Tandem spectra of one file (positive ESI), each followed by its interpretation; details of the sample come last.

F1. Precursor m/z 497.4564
(55.055,41) = C4H7+; (57.071,806) = C4H9+; (59.061,136); (71.086,999) = C5H11+; (83.050,100) = C5H7O+; (85.102,609) = C6H13+; (99.117,106) = C7H15+; (101.060,441) = C5H9O2+; (111.044,415) = C6H7O2+; (113.133,70) = C8H17+;
(129.055,531) = C6H9O3+; (147.065,287) = C6H11O4+; (184.073,106); (297.243,207) = C18H33O3+; (311.259,127) = C19H35O3+
Result: The ion is C31H61O4+. Eluted at 4.3 min.

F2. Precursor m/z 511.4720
(57.071,866) = C4H9+; (59.061,154); (71.086,999) = C5H11+; (83.050,74) = C5H7O+; (85.102,662) = C6H13+; (99.117,78) = C7H15+; (101.060,433) = C5H9O2+; (111.045,403) = C6H7O2+; (113.133,91) = C8H17+; (129.055,497) = C6H9O3+;
(147.065,328) = C6H11O4+; (311.258,352) = C19H35O3+; (329.269,67) = C19H37O4+
Result: The ion is C32H63O4+. Likely class: Fatty Acyls. Eluted at 4.3 min.

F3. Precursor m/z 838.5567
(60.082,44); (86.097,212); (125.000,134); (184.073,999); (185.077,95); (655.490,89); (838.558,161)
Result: No confident match or formula. Eluted at 4.3 min.

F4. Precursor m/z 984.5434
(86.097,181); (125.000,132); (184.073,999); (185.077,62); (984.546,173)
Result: No annotation. Eluted at 4.3 min.

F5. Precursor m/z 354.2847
(59.050,221) = C3H7O+; (87.045,110) = C4H7O2+; (103.076,999) = C5H11O2+; (175.133,61) = C9H19O3+
Result: Likely formula C17H36O6 ([M+NH4]+, ion C17H40NO6+). Likely class: Organooxygen compounds. Eluted at 4.3 min.
Candidates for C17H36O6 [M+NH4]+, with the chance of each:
- CCCCOCCOCCOCOCCOCCOCCCC 0.42
- other 0.58

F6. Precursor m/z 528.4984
(57.071,741) = C4H9+; (59.061,396); (71.086,999) = C5H11+; (83.050,40) = C5H7O+; (85.102,659) = C6H13+; (99.117,80) = C7H15+; (101.060,394) = C5H9O2+; (111.044,401) = C6H7O2+; (113.133,87) = C8H17+; (127.149,84) = C9H19+;
(129.055,476) = C6H9O3+; (147.065,325) = C6H11O4+; (311.259,456); (329.269,159) = C19H37O4+; (511.474,241) = C32H63O4+ (NH3 lost)
Result: Likely formula C32H62O4 ([M+NH4]+, ion C32H66NO4+). Eluted at 4.3 min.
Candidates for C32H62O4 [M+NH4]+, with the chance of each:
- bis(11-methyldodecyl) hexanedioate, CC(C)CCCCCCCCCCOC(=O)CCCCC(=O)OCCCCCCCCCCC(C)C 0.16
- ditridecyl hexanedioate, CCCCCCCCCCCCCOC(=O)CCCCC(=O)OCCCCCCCCCCCCC 0.12
- other 0.72

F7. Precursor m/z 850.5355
(86.097,182) = C5H12N+; (125.000,110) = C2H6O4P+; (184.073,999); (185.077,43)
Result: phosphatidylcholine; PC 42:12; C50H76NO8P; [M+H]+. Eluted at 4.4 min.

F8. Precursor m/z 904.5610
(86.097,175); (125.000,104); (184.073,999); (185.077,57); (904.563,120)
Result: Not annotated. Eluted at 4.4 min.

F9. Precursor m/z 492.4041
(57.071,163) = C4H9+; (59.061,129); (60.082,47); (71.086,309) = C5H11+; (85.102,414) = C6H13+; (88.113,42); (99.117,53) = C7H15+; (102.128,999); (103.132,47); (141.164,68) = C10H21+;
(149.023,391) = C8H5O3+; (167.034,43) = C8H7O4+; (447.346,42) = C28H47O4+ (C2H7N lost)
Result: The ion is C30H54NO4+. Likely class: Benzene and substituted derivatives. Eluted at 4.4 min.

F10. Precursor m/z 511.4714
(55.055,74) = C4H7+; (57.071,981) = C4H9+; (59.061,78); (69.071,42) = C5H9+; (71.086,999) = C5H11+; (83.050,96) = C5H7O+; (85.102,716) = C6H13+; (88.113,83); (99.117,120) = C7H15+; (101.060,364) = C5H9O2+;
(111.044,430) = C6H7O2+; (113.133,94) = C8H17+; (129.055,471) = C6H9O3+; (147.065,359) = C6H11O4+; (311.257,320) = C19H35O3+; (329.268,78) = C19H37O4+; (470.332,77)
Result: The ion is C32H63O4+. Eluted at 4.4 min.

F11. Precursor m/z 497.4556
(55.055,72) = C4H7+; (57.071,897) = C4H9+; (59.061,107); (69.071,72) = C5H9+; (71.086,999) = C5H11+; (83.050,116) = C5H7O+; (83.086,71) = C6H11+; (85.102,758) = C6H13+; (99.117,86) = C7H15+; (101.060,482) = C5H9O2+;
(111.044,521) = C6H7O2+; (113.133,76) = C8H17+; (129.055,590) = C6H9O3+; (147.065,327) = C6H11O4+; (184.073,134); (297.242,162) = C18H33O3+; (311.257,123)
Result: The ion is C31H61O4+. Likely class: Fatty Acyls. Eluted at 4.4 min.

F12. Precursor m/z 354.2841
(59.050,221) = C3H7O+; (87.045,118) = C4H7O2+; (103.076,999) = C5H11O2+; (175.133,66) = C9H19O3+
Result: Likely formula C17H36O6 ([M+NH4]+, ion C17H40NO6+). Eluted at 4.5 min.
Candidates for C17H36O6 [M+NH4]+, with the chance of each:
- CCCCOCCOCCOCOCCOCCOCCCC 0.42
- other 0.58

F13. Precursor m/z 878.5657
(86.097,210) = C5H12N+; (125.000,111) = C2H6O4P+; (184.073,999); (185.077,50); (878.555,129)
Result: Lipid: PC 44:12 (C52H80NO8P, [M+H]+). Sum composition; the individual chains are not resolved. Eluted at 4.5 min.

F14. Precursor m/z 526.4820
(57.071,51) = C4H9+; (60.045,58) = C2H6NO+; (67.055,52) = C5H7+; (68.050,31) = C4H6N+; (69.071,51) = C5H9+; (71.086,66) = C5H11+; (81.071,59) = C6H9+; (83.086,43) = C6H11+; (85.102,37) = C6H13+; (94.065,64) = C6H8N+;
(95.086,69) = C7H11+; (98.061,44) = C5H8NO+; (242.248,237) = C15H32NO+; (250.253,117) = C17H32N+; (251.236,38) = C17H31O+; (262.253,45) = C18H32N+; (280.263,451) = C18H34NO+; (281.267,36); (298.274,320) = C18H36NO2+; (299.277,35);
(316.284,150) = C18H38NO3+; (526.483,999) = C32H64NO4+ precursor
Result: The ion is C32H64NO4+. Eluted at 4.5 min.

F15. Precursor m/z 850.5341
(60.082,40) = C3H10N+; (86.097,228) = C5H12N+; (125.000,109) = C2H6O4P+; (184.073,999); (185.077,42); (850.538,96) = C50H77NO8P+ precursor
Result: Lipid: PC 42:12 (C50H76NO8P, [M+H]+). Eluted at 4.5 min.

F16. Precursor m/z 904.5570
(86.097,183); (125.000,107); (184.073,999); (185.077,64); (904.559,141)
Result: Not annotated. Eluted at 4.6 min.

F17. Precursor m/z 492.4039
(57.071,230) = C4H9+; (59.061,184); (60.082,44); (71.086,337) = C5H11+; (85.102,509) = C6H13+; (88.113,58); (99.117,61) = C7H15+; (102.128,999); (141.164,98) = C10H21+; (149.023,482) = C8H5O3+;
(167.033,70) = C8H7O4+; (307.190,48) = C18H27O4+; (447.347,50) = C28H47O4+ (C2H7N lost)
Result: The ion is C30H54NO4+. Eluted at 4.6 min.

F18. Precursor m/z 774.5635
(86.097,202) = C5H12N+; (104.107,163) = C5H14NO+; (125.000,100) = C2H6O4P+; (184.073,999); (774.564,130) = C42H81NO9P+ precursor
Result: The ion is C42H81NO9P+. Eluted at 4.6 min.

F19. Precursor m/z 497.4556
(55.055,90) = C4H7+; (57.071,980) = C4H9+; (59.061,135); (71.086,999) = C5H11+; (83.050,93) = C5H7O+; (85.029,41) = C4H5O2+; (85.102,716) = C6H13+; (99.117,125) = C7H15+; (101.060,552) = C5H9O2+; (104.107,44);
(111.044,440) = C6H7O2+; (113.133,100) = C8H17+; (129.055,610) = C6H9O3+; (147.065,449) = C6H11O4+; (184.073,108); (297.243,171) = C18H33O3+; (311.257,143) = C19H35O3+; (315.253,46) = C18H35O4+
Result: The ion is C31H61O4+. Eluted at 4.6 min.

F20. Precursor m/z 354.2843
(59.050,227) = C3H7O+; (87.045,107) = C4H7O2+; (103.076,999) = C5H11O2+; (175.133,69) = C9H19O3+
Result: Likely formula C17H36O6 ([M+NH4]+, ion C17H40NO6+). Eluted at 4.6 min.
Candidates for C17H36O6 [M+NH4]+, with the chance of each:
- CCCCOCCOCCOCOCCOCCOCCCC 0.42
- other 0.58

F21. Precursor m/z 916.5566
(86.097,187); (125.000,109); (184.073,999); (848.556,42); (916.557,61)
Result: No annotation. Eluted at 4.6 min.

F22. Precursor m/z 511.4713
(55.055,67) = C4H7+; (57.071,754) = C4H9+; (59.061,95); (71.086,999) = C5H11+; (83.050,75) = C5H7O+; (85.102,586) = C6H13+; (99.117,103) = C7H15+; (101.060,400) = C5H9O2+; (111.044,364) = C6H7O2+; (113.133,70) = C8H17+;
(129.055,397) = C6H9O3+; (147.065,292) = C6H11O4+; (311.258,222) = C19H35O3+
Result: The ion is C32H63O4+. Eluted at 4.6 min.

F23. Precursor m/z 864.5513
(86.097,212) = C5H12N+; (125.000,97) = C2H6O4P+; (184.073,999); (185.077,42); (681.505,62); (864.556,149) = C51H79NO8P+ precursor
Result: Level 4: C51H79NO8P+. Eluted at 4.6 min.

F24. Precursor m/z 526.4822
(57.071,42) = C4H9+; (59.061,43); (60.045,50) = C2H6NO+; (67.055,34) = C5H7+; (68.050,43) = C4H6N+; (69.071,52) = C5H9+; (71.086,52) = C5H11+; (81.071,42) = C6H9+; (83.086,34) = C6H11+; (94.066,53) = C6H8N+;
(95.086,59) = C7H11+; (98.060,52) = C5H8NO+; (109.102,30) = C8H13+; (242.248,251) = C15H32NO+; (250.253,119) = C17H32N+; (262.252,39) = C18H32N+; (280.263,377) = C18H34NO+; (281.267,44); (298.274,334) = C18H36NO2+; (299.277,45);
(316.285,142) = C18H38NO3+; (526.483,999) = C32H64NO4+ precursor
Result: The ion is C32H64NO4+. Eluted at 4.6 min.

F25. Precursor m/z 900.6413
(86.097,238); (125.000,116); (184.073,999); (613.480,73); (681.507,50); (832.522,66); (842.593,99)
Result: No confident match or formula. Eluted at 4.7 min.

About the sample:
Organism: Homo sapiens
Study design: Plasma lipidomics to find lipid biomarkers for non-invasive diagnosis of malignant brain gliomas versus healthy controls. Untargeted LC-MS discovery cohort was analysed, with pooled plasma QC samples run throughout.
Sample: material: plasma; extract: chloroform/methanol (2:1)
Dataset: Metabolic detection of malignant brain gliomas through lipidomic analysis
